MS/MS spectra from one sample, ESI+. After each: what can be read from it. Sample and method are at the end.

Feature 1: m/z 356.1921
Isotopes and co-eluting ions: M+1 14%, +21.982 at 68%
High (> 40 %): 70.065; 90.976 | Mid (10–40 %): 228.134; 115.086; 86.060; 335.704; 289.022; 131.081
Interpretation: Fragment formulas: 228.134 C10H18N3O3+, 115.086 C5H11N2O+, 86.060 C4H8NO+, 70.065 C4H8N+. Likely formula C15H25N5O5 ([M+H]+, ion C15H26N5O5+). Observed at 629 s. Energy setting: 35.

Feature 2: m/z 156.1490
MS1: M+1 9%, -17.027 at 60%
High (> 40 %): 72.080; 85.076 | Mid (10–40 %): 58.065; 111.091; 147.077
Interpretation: Main product ions: 85.076 C4H9N2+, 72.080 C4H10N+, 58.065 C3H8N+. Likely formula C8H17N3 ([M+H]+, ion C8H18N3+). Observed at 632 s. Energy setting: 35.

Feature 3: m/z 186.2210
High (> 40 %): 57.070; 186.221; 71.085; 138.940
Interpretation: Assigned ions: 71.085 C5H11+, 57.070 C4H9+. Ion formula C12H28N+; adduct and structure open. Observed at 637 s. Energy setting: 35.

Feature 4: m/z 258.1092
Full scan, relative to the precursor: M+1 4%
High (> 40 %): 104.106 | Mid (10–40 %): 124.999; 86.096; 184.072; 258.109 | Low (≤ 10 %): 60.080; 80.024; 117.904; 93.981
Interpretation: Fragment formulas: 184.072 C5H15NO4P+, 124.999 C2H6O4P+, 104.106 C5H14NO+, 86.096 C5H12N+. Level 2: Glycero-3-phosphocholine | C8H20NO6P | [M+H]+ | C[N+](C)(C)CCOP(=O)([O-])OCC(O)CO. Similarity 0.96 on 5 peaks. Observed at 638 s. Energy setting: 35.

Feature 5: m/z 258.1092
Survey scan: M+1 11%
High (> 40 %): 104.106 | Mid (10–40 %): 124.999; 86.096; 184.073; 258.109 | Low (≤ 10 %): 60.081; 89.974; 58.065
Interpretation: Marker ions: 104.106 choline. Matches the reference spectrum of Glycero-3-phosphocholine. Formula C8H21NO6P, ion [M]+, structure C[N+](C)(C)CCOP(=O)(O)OCC(O)CO. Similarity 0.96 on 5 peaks. Observed at 643 s. Energy setting: 35.

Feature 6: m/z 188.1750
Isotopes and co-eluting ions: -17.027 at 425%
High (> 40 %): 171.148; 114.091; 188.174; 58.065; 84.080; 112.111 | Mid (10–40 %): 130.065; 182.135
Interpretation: Main product ions: 171.148 C9H19N2O+, 114.091 C6H12NO+, 58.065 C3H8N+. Level 3: C9H21N3O | [M+H]+ | N8-Acetylspermidine or isomer | C(CCN)NCCCCN=C(C)O. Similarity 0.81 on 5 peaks. Observed at 644 s. Energy setting: 35.

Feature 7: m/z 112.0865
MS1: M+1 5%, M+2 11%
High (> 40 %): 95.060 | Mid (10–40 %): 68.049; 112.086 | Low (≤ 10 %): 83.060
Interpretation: Peaks explained: 95.060 C5H7N2+, 83.060 C4H7N2+, 68.049 C4H6N+. Histamine, C5H9N3, [M+H]+, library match (level 2). SMILES NCCc1c[nH]cn1. Observed at 645 s. Energy setting: 35.

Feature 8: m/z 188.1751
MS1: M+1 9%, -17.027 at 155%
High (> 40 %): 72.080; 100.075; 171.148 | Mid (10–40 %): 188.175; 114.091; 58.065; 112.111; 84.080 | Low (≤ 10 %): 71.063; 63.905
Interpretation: Fragments: 100.075 C5H10NO+, 72.080 C4H10N+. [M+H]+ of N1-Acetylspermidine (C9H21N3O); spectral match. CC(=O)NCCCNCCCCN. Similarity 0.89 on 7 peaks. Observed at 647 s. Energy setting: 35.

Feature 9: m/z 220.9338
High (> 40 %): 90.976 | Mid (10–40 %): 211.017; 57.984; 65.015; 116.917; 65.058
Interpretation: Not annotated. Observed at 650 s. Energy setting: 35.

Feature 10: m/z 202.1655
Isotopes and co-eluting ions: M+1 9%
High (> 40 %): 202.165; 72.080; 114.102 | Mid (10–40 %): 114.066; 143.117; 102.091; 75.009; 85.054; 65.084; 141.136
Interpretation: Fragment formulas: 143.117 C7H15N2O+, 114.102 C5H12N3+, 114.066 C4H8N3O+, 102.091 C5H12NO+, 72.080 C4H10N+. Likely formula C8H19N5O ([M+H]+, ion C8H20N5O+). Observed at 651 s. Energy setting: 35.
Chance of each structure for C8H19N5O [M+H]+: N=C(N)NCCCCNC(=O)CCN (in silico), p=6% | 2-amino-N-[4-(diaminomethylideneamino)butyl]propanamide, CC(N)C(=O)NCCCCN=C(N)N (in silico), p=4% | CNCC(=O)NCCCCNC(=N)N (in silico), p=4% | not listed, p=86%

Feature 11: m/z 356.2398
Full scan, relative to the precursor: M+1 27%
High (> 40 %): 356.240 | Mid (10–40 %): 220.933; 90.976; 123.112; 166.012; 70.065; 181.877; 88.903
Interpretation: Not annotated. Observed at 651 s. Energy setting: 35.

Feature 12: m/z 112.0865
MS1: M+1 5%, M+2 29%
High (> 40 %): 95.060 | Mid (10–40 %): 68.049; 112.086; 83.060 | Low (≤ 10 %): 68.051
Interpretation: Ion formula C5H10N3+; adduct and structure open. Observed at 652 s. Energy setting: 35.

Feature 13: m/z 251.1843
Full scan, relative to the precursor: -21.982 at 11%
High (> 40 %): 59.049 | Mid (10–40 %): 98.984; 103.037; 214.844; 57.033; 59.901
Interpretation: Fragments: 59.049 C3H7O+, 57.033 C3H5O+. Likely formula C12H26O5 ([M+H]+, ion C12H27O5+). Likely class: Organooxygen compounds. Observed at 653 s. Energy setting: 35.
Chance of each structure for C12H26O5 [M+H]+: Tetrapropylene glycol, CC(O)COC(C)COC(C)COC(C)CO, p=46% | 3-[3-[3-(3-hydroxypropoxy)propoxy]propoxy]propan-1-ol, OCCCOCCCOCCCOCCCO, p=10% | CC(O)COCC(C)OC(C)COCC(C)O, p=6% | CC(O)COC(C)COCC(C)OCC(C)O, p=6% | 1-[2-[2-(2-hydroxypropoxy)propoxy]propoxy]propan-2-ol, CC(O)COCC(C)OCC(C)OCC(C)O, p=6% | not listed, p=26%

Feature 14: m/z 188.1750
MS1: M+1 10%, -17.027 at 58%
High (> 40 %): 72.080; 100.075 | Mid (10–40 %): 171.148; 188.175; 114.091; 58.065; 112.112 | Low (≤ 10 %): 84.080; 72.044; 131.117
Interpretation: The precursor loses H3N (ammonia) to 171.148. [M+H]+, C9H21N3O, CC(=O)NCCCNCCCCN, N1-Acetylspermidine [level 2]. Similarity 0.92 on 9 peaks. Observed at 653 s. Energy setting: 35.

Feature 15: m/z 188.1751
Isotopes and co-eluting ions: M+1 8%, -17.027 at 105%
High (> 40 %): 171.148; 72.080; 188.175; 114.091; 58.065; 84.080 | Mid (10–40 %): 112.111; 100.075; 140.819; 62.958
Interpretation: Fragments: 171.148 C9H19N2O+, 114.091 C6H12NO+, 72.080 C4H10N+. [M+H]+ of N8-Acetylspermidine (C9H21N3O); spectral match. CC(O)=NCCCCNCCCN. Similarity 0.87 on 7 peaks. Observed at 656 s. Energy setting: 35.

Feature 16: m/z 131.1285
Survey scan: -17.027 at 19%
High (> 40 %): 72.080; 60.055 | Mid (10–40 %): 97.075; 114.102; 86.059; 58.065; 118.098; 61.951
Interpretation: Assigned ions: 114.102 C5H12N3+, 72.080 C4H10N+, 58.065 C3H8N+. [M+H]+ of C5H14N4: Agmatine, N=C(N)NCCCCN. Observed at 660 s. Energy setting: 35.
Chance of each structure for C5H14N4 [M+H]+: Agmatine, N=C(N)NCCCCN, p=92% | not listed, p=8%

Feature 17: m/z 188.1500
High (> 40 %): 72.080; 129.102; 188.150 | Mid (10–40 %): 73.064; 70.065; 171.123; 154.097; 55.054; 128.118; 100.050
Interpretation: Fragment formulas: 129.102 C6H13N2O+, 72.080 C4H10N+. Likely formula C7H17N5O ([M+H]+, ion C7H18N5O+). Observed at 671 s. Energy setting: 35.
Chance of each structure for C7H17N5O [M+H]+: N=C(N)NCCCCNC(=O)CN (in silico), p=12% | N=C(N)NCC(=O)NCCCCN (in silico), p=10% | not listed, p=78%

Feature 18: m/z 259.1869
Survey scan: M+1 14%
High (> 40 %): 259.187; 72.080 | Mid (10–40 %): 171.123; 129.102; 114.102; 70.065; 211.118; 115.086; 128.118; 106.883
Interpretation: Main product ions: 171.123 C7H15N4O+, 129.102 C6H13N2O+, 114.102 C5H12N3+, 72.080 C4H10N+. Likely formula C10H22N6O2 ([M+H]+, ion C10H23N6O2+). Observed at 674 s. Energy setting: 35.

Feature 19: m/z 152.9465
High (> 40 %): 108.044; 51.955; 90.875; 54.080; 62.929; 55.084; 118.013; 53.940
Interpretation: Unknown. Observed at 676 s. Energy setting: 35.

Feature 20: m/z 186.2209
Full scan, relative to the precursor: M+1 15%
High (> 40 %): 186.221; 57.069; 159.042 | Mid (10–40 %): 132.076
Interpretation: Ion formula C12H28N+; adduct and structure open. Observed at 676 s. Energy setting: 35.

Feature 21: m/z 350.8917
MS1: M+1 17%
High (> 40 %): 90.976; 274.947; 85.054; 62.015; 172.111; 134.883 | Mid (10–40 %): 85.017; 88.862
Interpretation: No annotation. Observed at 711 s. Energy setting: 35.

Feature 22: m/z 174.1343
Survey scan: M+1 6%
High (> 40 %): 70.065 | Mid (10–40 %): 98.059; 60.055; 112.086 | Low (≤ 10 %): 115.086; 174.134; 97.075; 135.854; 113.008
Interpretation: Fragment formulas: 115.086 C5H11N2O+, 112.086 C5H10N3+, 97.075 C5H9N2+, 70.065 C4H8N+. Likely formula C6H15N5O ([M+H]+, ion C6H16N5O+). Observed at 714 s. Energy setting: 35.
Chance of each structure for C6H15N5O [M+H]+: 2-amino-5-carbamimidamidopentanimidic acid, N=C(N)NCCCC(N)C(N)=O, p=44% | not listed, p=56%

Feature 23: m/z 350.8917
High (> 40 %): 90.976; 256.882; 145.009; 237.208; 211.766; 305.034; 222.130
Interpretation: Unknown. Observed at 730 s. Energy setting: 35.

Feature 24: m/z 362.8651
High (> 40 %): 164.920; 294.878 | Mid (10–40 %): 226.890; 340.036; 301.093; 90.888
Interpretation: Unknown. Observed at 749 s. Energy setting: 35.

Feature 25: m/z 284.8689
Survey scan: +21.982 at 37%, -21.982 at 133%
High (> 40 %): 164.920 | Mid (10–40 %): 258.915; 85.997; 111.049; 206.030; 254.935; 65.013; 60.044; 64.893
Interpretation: No confident match or formula. Observed at 750 s. Energy setting: 35.

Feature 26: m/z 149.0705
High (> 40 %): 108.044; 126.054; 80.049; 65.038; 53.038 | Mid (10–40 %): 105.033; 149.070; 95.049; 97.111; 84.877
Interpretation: Fragment formulas: 108.044 C6H6NO+, 105.033 C7H5O+, 95.049 C6H7O+, 80.049 C5H6N+, 65.038 C5H5+, 53.038 C4H5+. Ion formula C8H9N2O+; adduct and structure open. Observed at 767 s. Energy setting: 35.

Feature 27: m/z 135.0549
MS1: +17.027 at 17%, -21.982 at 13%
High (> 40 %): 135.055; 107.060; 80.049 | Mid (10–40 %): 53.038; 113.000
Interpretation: Fragments: 107.060 C6H7N2+, 80.049 C5H6N+, 53.038 C4H5+. Ion formula C7H7N2O+; adduct and structure open. Observed at 776 s. Energy setting: 35.

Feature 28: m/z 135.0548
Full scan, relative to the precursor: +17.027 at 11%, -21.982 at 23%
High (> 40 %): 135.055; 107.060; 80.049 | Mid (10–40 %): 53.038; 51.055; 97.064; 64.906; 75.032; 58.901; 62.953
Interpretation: Fragments: 107.060 C6H7N2+, 80.049 C5H6N+, 53.038 C4H5+. Ion formula C7H7N2O+; adduct and structure open. Observed at 788 s. Energy setting: 35.
Chance of each structure: 2,5-dihydropyrrolo[3,2-c]pyridin-4-one, O=c1[nH]ccc2c1=CCN=2 as [M+H]+, p=27% | 3,5-diaminobenzoic acid, Nc1cc(N)cc(C(=O)O)c1 as [M+H-H2O]+, p=5% | 2,6-dihydropyrrolo[3,4-c]pyridin-7-one, O=C1CN=Cc2c[nH]cc21 as [M+H]+, p=3% | not listed, p=65%

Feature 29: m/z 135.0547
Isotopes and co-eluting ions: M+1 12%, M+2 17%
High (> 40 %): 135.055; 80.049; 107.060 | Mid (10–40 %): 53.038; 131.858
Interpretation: Fragment formulas: 107.060 C6H7N2+, 80.049 C5H6N+, 53.038 C4H5+. Ion formula C7H7N2O+; adduct and structure open. Observed at 812 s. Energy setting: 35.

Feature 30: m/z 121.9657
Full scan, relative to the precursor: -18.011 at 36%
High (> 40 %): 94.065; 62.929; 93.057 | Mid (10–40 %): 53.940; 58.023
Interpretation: No annotation. Observed at 836 s. Energy setting: 35.

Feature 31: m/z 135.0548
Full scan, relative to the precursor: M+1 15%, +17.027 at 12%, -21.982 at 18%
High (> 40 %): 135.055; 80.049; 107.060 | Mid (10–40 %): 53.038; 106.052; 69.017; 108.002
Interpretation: Fragments: 107.060 C6H7N2+, 80.049 C5H6N+, 53.038 C4H5+. Ion formula C7H7N2O+; adduct and structure open. Observed at 882 s. Energy setting: 35.

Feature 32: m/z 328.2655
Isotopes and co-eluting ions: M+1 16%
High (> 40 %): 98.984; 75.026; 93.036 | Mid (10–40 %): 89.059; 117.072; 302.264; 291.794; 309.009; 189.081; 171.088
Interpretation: No annotation. Observed at 889 s. Energy setting: 35.

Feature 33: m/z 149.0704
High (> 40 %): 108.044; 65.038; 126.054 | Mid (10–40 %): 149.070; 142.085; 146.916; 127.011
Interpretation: Fragment formulas: 108.044 C6H6NO+, 65.038 C5H5+. Ion formula C8H9N2O+; adduct and structure open. Observed at 897 s. Energy setting: 35.

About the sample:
MS platform: Obitrap ID-X Tribrid
Run type: pooled QC
Method: HILIC, positive ESI, metabolomics
Run details: material: Bone
Data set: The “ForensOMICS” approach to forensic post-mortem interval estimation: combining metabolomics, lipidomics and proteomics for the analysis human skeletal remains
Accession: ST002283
